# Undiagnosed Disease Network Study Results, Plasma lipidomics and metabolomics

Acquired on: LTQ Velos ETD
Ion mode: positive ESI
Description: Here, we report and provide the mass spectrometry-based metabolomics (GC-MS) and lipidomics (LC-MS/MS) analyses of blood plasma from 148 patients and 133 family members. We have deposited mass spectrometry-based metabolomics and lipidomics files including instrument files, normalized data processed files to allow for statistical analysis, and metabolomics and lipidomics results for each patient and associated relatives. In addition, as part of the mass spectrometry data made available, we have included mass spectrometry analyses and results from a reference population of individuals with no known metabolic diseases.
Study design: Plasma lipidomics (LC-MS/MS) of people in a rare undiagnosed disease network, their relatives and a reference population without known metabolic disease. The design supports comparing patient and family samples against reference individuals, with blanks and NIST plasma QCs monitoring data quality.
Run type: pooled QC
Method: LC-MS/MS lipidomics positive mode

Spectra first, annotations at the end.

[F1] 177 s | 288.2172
(288.2178, 100) "C15H30NO4+ precursor" | (229.1440, 30) "C12H21O4+ (C3H9N lost)" | (270.2434, 6) | (106.0863, 4) "C4H12NO2+" | (127.1119, 4) "C8H15O+" | (100.0755, 3) "C5H10NO+" | (144.1022, 3) "C7H14NO2+" | (227.2015, 2) "C14H27O2+ (CH3NO2 lost)"
[F2] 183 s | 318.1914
(99.0440, 100) "C5H7O2+" | (97.0647, 46) "C6H9O+" | (157.0861, 43) "C8H13O3+" | (115.0754, 36) "C6H11O2+" | (101.0597, 16) "C5H9O2+" | (113.0600, 10) "C6H9O2+" | (141.0914, 9) "C8H13O2+" | (95.0855, 7) "C7H11+" | (145.0502, 7) "C6H9O4+" | (125.0599, 7) "C7H9O2+" | (123.0807, 7) "C8H11O+" | (137.0965, 7) "C9H13O+" | (102.0912, 6) | (169.0862, 6) "C9H13O3+" | (109.0647, 5) "C7H9O+" | (111.0444, 5) "C6H7O2+" | (217.1277, 5) | (216.1244, 4) | (127.0760, 4) "C7H11O2+" | (203.0934, 4)
[F3] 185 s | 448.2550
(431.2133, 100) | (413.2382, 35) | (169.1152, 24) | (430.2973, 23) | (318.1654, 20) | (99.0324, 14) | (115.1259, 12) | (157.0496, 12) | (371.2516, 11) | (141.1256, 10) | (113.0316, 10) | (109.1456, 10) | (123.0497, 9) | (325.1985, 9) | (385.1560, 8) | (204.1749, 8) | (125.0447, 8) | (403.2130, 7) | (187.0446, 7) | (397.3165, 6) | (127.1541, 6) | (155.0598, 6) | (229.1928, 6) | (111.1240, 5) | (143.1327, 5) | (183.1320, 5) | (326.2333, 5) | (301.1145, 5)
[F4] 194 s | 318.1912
(99.0440, 100) "C5H7O2+" | (97.0647, 48) "C6H9O+" | (115.0754, 35) "C6H11O2+" | (157.0862, 35) "C8H13O3+" | (101.0597, 15) "C5H9O2+" | (113.0596, 14) "C6H9O2+" | (318.1917, 10) "C15H28NO6+ precursor" | (123.0805, 7) "C8H11O+" | (141.0913, 7) "C8H13O2+" | (258.1789, 6) | (169.0867, 6) "C9H13O3+" | (111.0806, 6) "C7H11O+" | (145.0496, 6) "C6H9O4+" | (95.0857, 6) "C7H11+" | (125.0601, 5) "C7H9O2+" | (111.0445, 5) "C6H7O2+" | (127.0758, 4) "C7H11O2+" | (203.0923, 4) "C9H15O5+" | (109.0648, 4) "C7H9O+"
[F5] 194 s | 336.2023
(97.0648, 100) "C6H9O+" | (131.0707, 66) "C6H11O3+" | (101.0589, 59) "C5H9O2+" | (123.0805, 56) "C8H11O+" | (318.2269, 52) | (277.1419, 49) | (115.0754, 46) "C6H11O2+" | (99.0435, 39) "C5H7O2+" | (282.0489, 30) | (318.1799, 29) | (195.1996, 26)
[F6] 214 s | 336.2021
(123.0803, 100) "C8H11O+" | (99.0438, 81) "C5H7O2+" | (318.2111, 79) | (131.0693, 67) | (97.0645, 64) "C6H9O+" | (101.0596, 56) "C5H9O2+" | (164.1074, 51) "C10H14NO+" | (111.0809, 46) "C7H11O+" | (300.2071, 41) | (272.2159, 38) | (311.2668, 38) | (129.8676, 37)
[F7] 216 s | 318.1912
(99.0439, 100) "C5H7O2+" | (97.0647, 46) "C6H9O+" | (157.0860, 45) "C8H13O3+" | (115.0753, 38) "C6H11O2+" | (101.0596, 17) "C5H9O2+" | (113.0598, 15) "C6H9O2+" | (169.0862, 8) "C9H13O3+" | (109.0652, 7) "C7H9O+" | (123.0804, 7) "C8H11O+" | (95.0854, 7) "C7H11+" | (141.0915, 7) "C8H13O2+" | (127.0752, 6) "C7H11O2+" | (111.0806, 6) "C7H11O+" | (125.0598, 6) "C7H9O2+" | (111.0441, 5) "C6H7O2+" | (145.0500, 5) "C6H9O4+" | (137.0960, 5) "C9H13O+" | (318.1878, 4) "C15H28NO6+ precursor" | (165.0914, 4) "C10H13O2+"
[F8] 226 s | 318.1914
(99.0440, 100) "C5H7O2+" | (113.0596, 40) "C6H9O2+" | (97.0647, 39) "C6H9O+" | (157.0859, 36) "C8H13O3+" | (115.0754, 33) "C6H11O2+" | (101.0597, 15) "C5H9O2+" | (109.0646, 10) "C7H9O+" | (125.0605, 7) "C7H9O2+" | (111.0440, 5) "C6H7O2+" | (95.0847, 5) "C7H11+" | (257.8450, 5) | (123.0817, 4) | (137.0949, 4)
[F9] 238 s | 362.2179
(99.0441, 100) "C5H7O2+" | (97.0647, 66) "C6H9O+" | (113.0598, 61) "C6H9O2+" | (101.0598, 49) "C5H9O2+" | (115.0752, 33) "C6H11O2+" | (123.0805, 32) "C8H11O+" | (118.1231, 28) | (157.0860, 22) "C8H13O3+" | (141.0917, 20) "C8H13O2+" | (111.0805, 20) "C7H11O+" | (131.0709, 17) "C6H11O3+" | (109.0653, 16) "C7H9O+" | (137.0967, 15) "C9H13O+" | (264.0080, 11) | (274.8892, 11) | (95.0496, 11) "C6H7O+" | (125.0601, 11) "C7H9O2+" | (132.1385, 10) | (312.6779, 10) | (95.0857, 10) "C7H11+" | (247.1340, 10) "C15H19O3+" | (125.0961, 9) "C8H13O+" | (154.0880, 9) | (147.0620, 9) | (129.9504, 9) | (155.0666, 9)
[F10] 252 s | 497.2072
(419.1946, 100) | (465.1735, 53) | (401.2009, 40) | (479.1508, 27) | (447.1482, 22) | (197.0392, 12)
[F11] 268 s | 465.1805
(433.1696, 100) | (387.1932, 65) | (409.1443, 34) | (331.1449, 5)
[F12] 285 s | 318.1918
(99.0440, 100) "C5H7O2+" | (157.0862, 61) "C8H13O3+" | (97.0647, 42) "C6H9O+" | (115.0753, 35) "C6H11O2+" | (318.1921, 24) "C15H28NO6+ precursor" | (101.0597, 13) "C5H9O2+" | (141.0916, 9) "C8H13O2+" | (113.0598, 9) "C6H9O2+" | (123.0806, 7) "C8H11O+" | (169.0861, 7) "C9H13O3+" | (111.0442, 5) "C6H7O2+" | (125.0599, 5) "C7H9O2+" | (95.0855, 5) "C7H11+" | (137.0962, 5) "C9H13O+" | (109.0649, 5) "C7H9O+" | (145.0498, 4) "C6H9O4+" | (203.0923, 4) "C9H15O5+"
[F13] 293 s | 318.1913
(99.0440, 100) "C5H7O2+" | (157.0861, 60) "C8H13O3+" | (97.0647, 40) "C6H9O+" | (115.0754, 40) "C6H11O2+" | (318.1934, 29) "C15H28NO6+ precursor" | (101.0596, 15) "C5H9O2+" | (141.0914, 11) "C8H13O2+" | (113.0598, 10) "C6H9O2+" | (169.0864, 8) "C9H13O3+" | (123.0805, 8) "C8H11O+" | (95.0854, 7) "C7H11+" | (299.2011, 6) | (125.0598, 6) "C7H9O2+" | (145.0498, 6) "C6H9O4+" | (127.0755, 5) "C7H11O2+" | (111.0441, 5) "C6H7O2+" | (109.0648, 5) "C7H9O+" | (301.1670, 4) | (155.0720, 4) | (143.0706, 4) "C7H11O3+" | (137.0965, 4) "C9H13O+"
[F14] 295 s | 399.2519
(199.0733, 100) "C6H16O5P+" | (143.0106, 23) "C2H8O5P+" | (299.1625, 18) "C12H28O6P+" | (101.0960, 15) | (98.9841, 12) | (125.0001, 6) "C2H6O4P+" | (267.1209, 5) | (123.0419, 4)
[F15] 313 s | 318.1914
(99.0440, 100) "C5H7O2+" | (157.0861, 41) "C8H13O3+" | (97.0647, 41) "C6H9O+" | (115.0754, 36) "C6H11O2+" | (101.0597, 14) "C5H9O2+" | (113.0599, 10) "C6H9O2+" | (123.0805, 8) "C8H11O+" | (141.0913, 7) "C8H13O2+" | (125.0600, 7) "C7H9O2+" | (95.0858, 6) "C7H11+" | (145.0499, 6) "C6H9O4+" | (137.0964, 6) "C9H13O+" | (109.0647, 5) "C7H9O+" | (127.0758, 5) "C7H11O2+" | (169.0865, 5) "C9H13O3+" | (111.0441, 4) "C6H7O2+"
[F16] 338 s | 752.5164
(133.0861, 100) "C6H13O3+" | (277.2166, 78) "C18H29O2+" | (233.1903, 38) "C16H25O+" | (177.1123, 29) "C8H17O4+" | (165.0912, 17) "C10H13O2+" | (121.0649, 12) "C8H9O+" | (131.0705, 12) "C6H11O3+" | (321.2428, 11) "C20H33O3+" | (147.0807, 11) "C10H11O+" | (259.2058, 10) "C18H27O+" | (209.1175, 9) "C12H17O3+" | (175.0968, 9) "C8H15O4+" | (752.5171, 7) "C38H74NO13+ precursor" | (191.1068, 7) "C12H15O2+" | (221.1387, 6) "C10H21O5+" | (149.0963, 5) "C10H13O+" | (211.1330, 5) "C12H19O3+" | (735.4925, 5) "C38H71O13+ (NH3 lost)" | (235.1328, 5) "C14H19O3+" | (303.2324, 5) "C20H31O2+"
[F17] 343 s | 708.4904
(133.0863, 100) "C6H13O3+" | (277.2169, 81) "C18H29O2+" | (233.1905, 34) "C16H25O+" | (177.1126, 33) "C8H17O4+" | (165.0915, 20) "C10H13O2+" | (321.2433, 15) "C20H33O3+" | (121.0650, 12) "C8H9O+" | (131.0706, 11) "C6H11O3+" | (691.4647, 11) "C36H67O12+ (NH3 lost)" | (708.4908, 11) "C36H70NO12+ precursor" | (259.2063, 11) "C18H27O+" | (209.1176, 10) "C12H17O3+" | (147.0808, 9) "C10H11O+" | (175.0971, 8) "C8H15O4+" | (221.1389, 7) "C10H21O5+" | (191.1069, 7) "C12H15O2+" | (211.1334, 6) "C12H19O3+" | (303.2329, 5) "C20H31O2+" | (579.3386, 5) "C28H51O12+" | (235.1335, 5) "C14H19O3+" | (149.0964, 4) "C10H13O+"
[F18] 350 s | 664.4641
(133.0862, 100) "C6H13O3+" | (277.2168, 87) "C18H29O2+" | (233.1904, 53) "C16H25O+" | (165.0913, 28) "C10H13O2+" | (177.1125, 24) "C8H17O4+" | (121.0649, 20) "C8H9O+" | (147.0807, 15) "C10H11O+" | (209.1179, 9) "C12H17O3+" | (131.0705, 8) "C6H11O3+" | (259.2061, 8) "C18H27O+" | (321.2431, 7) "C20H33O3+" | (191.1069, 6) "C12H15O2+" | (149.0962, 6) "C10H13O+" | (175.0970, 4) "C8H15O4+"
[F19] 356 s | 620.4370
(133.0862, 100) "C6H13O3+" | (277.2167, 90) "C18H29O2+" | (233.1904, 50) "C16H25O+" | (165.0913, 35) "C10H13O2+" | (177.1125, 27) "C8H17O4+" | (121.0649, 23) "C8H9O+" | (147.0807, 16) "C10H11O+" | (209.1177, 12) "C12H17O3+" | (321.2437, 9) "C20H33O3+" | (131.0706, 9) "C6H11O3+" | (259.2065, 8) "C18H27O+" | (191.1066, 6) "C12H15O2+" | (491.2867, 6) "C24H43O10+" | (149.0965, 6) "C10H13O+" | (221.1388, 5) "C10H21O5+" | (603.4127, 4) "C32H59O10+ (NH3 lost)"
[F20] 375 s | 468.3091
(184.0737, 100) "C5H15NO4P+" | (104.1071, 48) "C5H14NO+" | (468.3096, 27) "C22H47NO7P+ precursor" | (450.2990, 12) "C22H45NO6P+ (H2O lost)" | (285.2431, 4) "C17H33O3+"

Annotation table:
F1 (288.2172): The ion is C15H30NO4+.
F2 (318.1914): The ion is C15H28NO6+.
F3 (448.2550): Unknown.
F4 (318.1912): Ion C15H28NO6+, likely [M+NH4]+ of C15H24O6; structure open.
F5 (336.2023): The ion is C15H30NO7+. This ion alone may not settle the call.
F6 (336.2021): The ion is C15H30NO7+. This ion alone may not settle the call.
F7 (318.1912): Ion C15H28NO6+, likely [M+NH4]+ of C15H24O6; structure open.
F8 (318.1914): Ion C15H28NO6+, likely [M+NH4]+ of C15H24O6; structure open.
F9 (362.2179): The ion is C17H32NO7+.
F10 (497.2072): Not annotated.
F11 (465.1805): No annotation.
F12 (318.1918): Ion C15H28NO6+, likely [M+NH4]+ of C15H24O6; structure open.
F13 (318.1913): The ion is C15H28NO6+.
F14 (399.2519): [M+H]+ of C18H39O7P. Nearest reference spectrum Tri(butoxyethyl)phosphate, CCCCOCCOP(=O)(OCCOCCCC)OCCOCCCC; the fit is partial, so an isomer is as likely. Class: Organic phosphoric acids and derivatives.
F15 (318.1914): Ion C15H28NO6+, likely [M+NH4]+ of C15H24O6; structure open.
F16 (752.5164): Ion C38H74NO13+, likely [M+NH4]+ of C38H70O13; structure open.
Ranked candidates for C38H70O13 [M+NH4]+: 48% CC(C)(C)CC(C)(C)c1ccc(OCCOCCOCCOCCOCCOCCOCCOCCOCCOCCOCCOCCO)cc1; 12% CCCCCCCCc1ccc(OCCOCCOCCOCCOCCOCCOCCOCCOCCOCCOCCOCCO)cc1; 40% something else
F17 (708.4904): Ion C36H70NO12+, likely [M+NH4]+ of C36H66O12; structure open.
Ranked candidates for C36H66O12 [M+NH4]+: 44% Octoxynol-11, CC(C)(C)CC(C)(C)c1ccc(OCCOCCOCCOCCOCCOCCOCCOCCOCCOCCOCCO)cc1; 20% CCCCCCCCc1ccc(OCCOCCOCCOCCOCCOCCOCCOCCOCCOCCOCCO)cc1; 36% something else
F18 (664.4641): Ion C34H66NO11+, likely [M+NH4]+ of C34H62O11; structure open. Likely class: Benzene and substituted derivatives.
Ranked candidates for C34H62O11 [M+NH4]+: 47% Oxtoxynol-10, CC(C)(C)CC(C)(C)c1ccc(OCCOCCOCCOCCOCCOCCOCCOCCOCCOCCO)cc1; 9% CCCCCCCCc1ccc(OCCOCCOCCOCCOCCOCCOCCOCCOCCOCCO)cc1; 3% CCCCCC(C)(C)c1ccc(OCCOCCOCCOCCOCCOCCOCCOCCOCCOCCO)cc1; 41% something else
F19 (620.4370): Ion C32H62NO10+, likely [M+NH4]+ of C32H58O10; structure open. Likely class: Benzene and substituted derivatives.
Ranked candidates for C32H58O10 [M+NH4]+: 44% Igepal CA, CC(C)(C)CC(C)(C)c1ccc(OCCOCCOCCOCCOCCOCCOCCOCCOCCO)cc1; 14% CCCCCCCCc1ccc(OCCOCCOCCOCCOCCOCCOCCOCCOCCO)cc1; 42% something else
F20 (468.3091): LPC 14:0, C22H46NO7P, [M+H]+; lysophosphatidylcholine by its class-specific fragments.
